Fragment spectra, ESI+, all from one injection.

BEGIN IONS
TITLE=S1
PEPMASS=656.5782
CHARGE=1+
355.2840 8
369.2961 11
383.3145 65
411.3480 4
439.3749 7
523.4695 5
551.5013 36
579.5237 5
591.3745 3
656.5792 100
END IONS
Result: C39H78NO6+; most likely C39H74O6 as [M+NH4]+. No structure assigned. Likely class: Glycerolipids. Estimated probability 0.97. Retention 8.9 min.
Fragment ions: m/z 355.2840 C21H39O4+; m/z 383.3145 C23H43O4+; m/z 411.3480 C25H47O4+; m/z 523.4695 C33H63O4+ loss of C6H15NO2; m/z 551.5013 C35H67O4+ loss of C4H11NO2; m/z 656.5792 precursor

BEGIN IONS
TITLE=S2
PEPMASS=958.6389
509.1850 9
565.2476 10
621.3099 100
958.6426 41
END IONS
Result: Unknown. Retention 4.7 min.

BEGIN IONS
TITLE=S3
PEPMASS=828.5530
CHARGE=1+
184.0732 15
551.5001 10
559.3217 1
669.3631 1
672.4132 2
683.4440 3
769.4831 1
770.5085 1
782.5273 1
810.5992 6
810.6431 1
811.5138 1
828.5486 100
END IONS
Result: Level 4: C41H83NO13P+. Retention 5.5 min.
Fragment ions: m/z 184.0732 C5H15NO4P+; m/z 672.4132 C31H63NO12P+ loss of C10H20O; m/z 769.4831 C38H74O13P+ loss of C3H9N

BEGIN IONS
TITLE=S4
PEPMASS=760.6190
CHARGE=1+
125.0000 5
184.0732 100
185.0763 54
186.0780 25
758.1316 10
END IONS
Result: Lipid: PC O-35:1 (C43H86NO7P, [M+H]+). Only the total of carbons and double bonds is known. Retention 6.4 min.
Fragment ions: m/z 125.0000 C2H6O4P+; m/z 184.0732 C5H15NO4P+

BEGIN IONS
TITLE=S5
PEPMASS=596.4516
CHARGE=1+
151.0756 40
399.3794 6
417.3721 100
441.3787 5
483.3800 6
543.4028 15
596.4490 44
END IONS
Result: C34H62NO7+; most likely C34H58O7 as [M+NH4]+. No structure assigned. Likely class: Prenol lipids. Estimated probability 0.97. Retention 4.8 min.
Structure candidates for C34H58O7 [M+NH4]+, most likely first: 0.08 Cc1c(OC2OC(CO)C(O)C(O)C2O)cc2c(c1C)OC(C)(CCCC(C)CCCC(C)CCCC(C)C)CC2 (in silico); 0.05 Cc1c(C)c2c(c(C3OC(CO)C(O)C(O)C3O)c1O)CCC(C)(CCCC(C)CCCC(C)CCCC(C)C)O2; 0.87 none of these
Fragment ions: m/z 151.0756 C9H11O2+; m/z 417.3721 C28H49O2+ loss of C6H13NO5; m/z 543.4028 C34H55O5+ loss of 2 H2O + NH3; m/z 596.4490 precursor

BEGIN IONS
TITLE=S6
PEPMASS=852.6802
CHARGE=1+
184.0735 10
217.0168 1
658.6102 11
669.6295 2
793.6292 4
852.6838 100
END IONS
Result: ether phosphatidylcholine; PC O-42:4; C50H94NO7P; [M+H]+. Only the total of carbons and double bonds is known. Retention 8.7 min.
Fragment ions: m/z 184.0735 C5H15NO4P+; m/z 852.6838 precursor

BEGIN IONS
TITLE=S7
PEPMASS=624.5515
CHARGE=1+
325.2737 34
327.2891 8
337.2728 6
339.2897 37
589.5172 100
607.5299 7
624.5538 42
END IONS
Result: Head-group and chain ions give diacylglycerol: DG 17:1_18:1, C38H70O5, [M+NH4]+. Retention 7.9 min.
Fragment ions: m/z 325.2737 C20H37O3+; m/z 327.2891 C20H39O3+; m/z 337.2728 C21H37O3+; m/z 339.2897 C21H39O3+; m/z 589.5172 C38H69O4+ loss of H2O + NH3; m/z 607.5299 C38H71O5+ loss of NH3; m/z 624.5538 precursor

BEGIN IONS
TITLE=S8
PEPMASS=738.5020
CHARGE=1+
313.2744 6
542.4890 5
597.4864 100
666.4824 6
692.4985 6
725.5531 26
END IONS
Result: Lipid: PE 36:5 (C41H72NO8P, [M+H]+). Retention 6.1 min.
Fragment ions: m/z 313.2744 C19H37O3+; m/z 666.4824 C38H69NO6P+ loss of C3H4O2; m/z 692.4985 C40H71NO6P+ loss of CH2O2

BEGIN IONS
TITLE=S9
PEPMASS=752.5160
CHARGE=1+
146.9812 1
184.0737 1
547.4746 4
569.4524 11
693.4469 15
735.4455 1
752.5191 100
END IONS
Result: C40H76NNaO8P+; most likely C40H76NO8P as [M+Na]+. No structure assigned. Likely class: Glycerophospholipids. Estimated probability 0.95. Retention 5.8 min.
Fragment ions: m/z 146.9812 C2H5NaO4P+; m/z 693.4469 C37H67NaO8P+ loss of C3H9N; m/z 752.5191 precursor

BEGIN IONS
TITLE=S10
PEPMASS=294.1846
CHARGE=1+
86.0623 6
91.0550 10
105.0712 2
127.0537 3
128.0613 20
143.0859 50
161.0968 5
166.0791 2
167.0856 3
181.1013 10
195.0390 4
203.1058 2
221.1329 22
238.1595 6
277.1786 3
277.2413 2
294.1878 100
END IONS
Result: Best ion formula, uncertain: C20H24NO+. Estimated probability 0.59. Retention 1.1 min.
Fragment ions: m/z 91.0550 C7H7+; m/z 105.0712 C8H9+ loss of C12H15NO; m/z 127.0537 C10H7+ loss of C10H17NO; m/z 143.0859 C11H11+ loss of C9H13NO; m/z 161.0968 C11H13O+ loss of C9H11N; m/z 167.0856 C13H11+ loss of C7H13NO; m/z 181.1013 C14H13+ loss of C6H11NO; m/z 221.1329 C17H17+ loss of C3H7NO; m/z 238.1595 C17H20N+ loss of C3H4O; m/z 294.1878 precursor

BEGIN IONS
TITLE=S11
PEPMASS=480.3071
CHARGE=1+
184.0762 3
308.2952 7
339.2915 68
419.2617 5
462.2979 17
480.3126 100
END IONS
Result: lysophosphatidylethanolamine; LPE 18:1; C23H46NO7P; [M+H]+. Retention 1.9 min.
Fragment ions: m/z 308.2952 C20H38NO+ loss of C3H9O6P; m/z 339.2915 C21H39O3+ loss of C2H8NO4P; m/z 462.2979 C23H45NO6P+ loss of H2O; m/z 480.3126 precursor

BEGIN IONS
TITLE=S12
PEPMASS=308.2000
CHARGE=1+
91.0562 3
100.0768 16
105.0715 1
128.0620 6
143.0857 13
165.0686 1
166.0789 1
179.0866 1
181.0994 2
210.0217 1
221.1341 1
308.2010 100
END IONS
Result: Ion formula C21H26NO+; adduct and structure open. Estimated probability 1.00. Retention 0.4 min.
Structure candidates for C21H27NO2 [M+H-H2O]+, most likely first: 0.04 CCC(=O)N(C)CC(C)C(O)(Cc1ccccc1)c1ccccc1; 0.03 3-methyl-4-morpholin-4-yl-1,2-diphenylbutan-2-ol, CC(CN1CCOCC1)C(O)(Cc1ccccc1)c1ccccc1; 0.03 Norpropoxyphene, CCC(=O)OC(Cc1ccccc1)(c1ccccc1)C(C)CNC; 0.90 none of these
Fragment ions: m/z 100.0768 C5H10NO+; m/z 143.0857 C11H11+ loss of C10H15NO; m/z 179.0866 C14H11+ loss of C7H15NO; m/z 221.1341 C17H17+ loss of C4H9NO; m/z 308.2010 precursor

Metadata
Species: Homo sapiens
Method: positive mode
Clinical group: stopped therapy within 6 months due to arthralgia
Time: baseline
Material: serum
Treatment: before aromatase inhibitor therapy
Data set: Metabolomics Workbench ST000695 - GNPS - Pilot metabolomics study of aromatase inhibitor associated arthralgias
Keywords: Metabolomics Workbench, ST000695, MS analysis
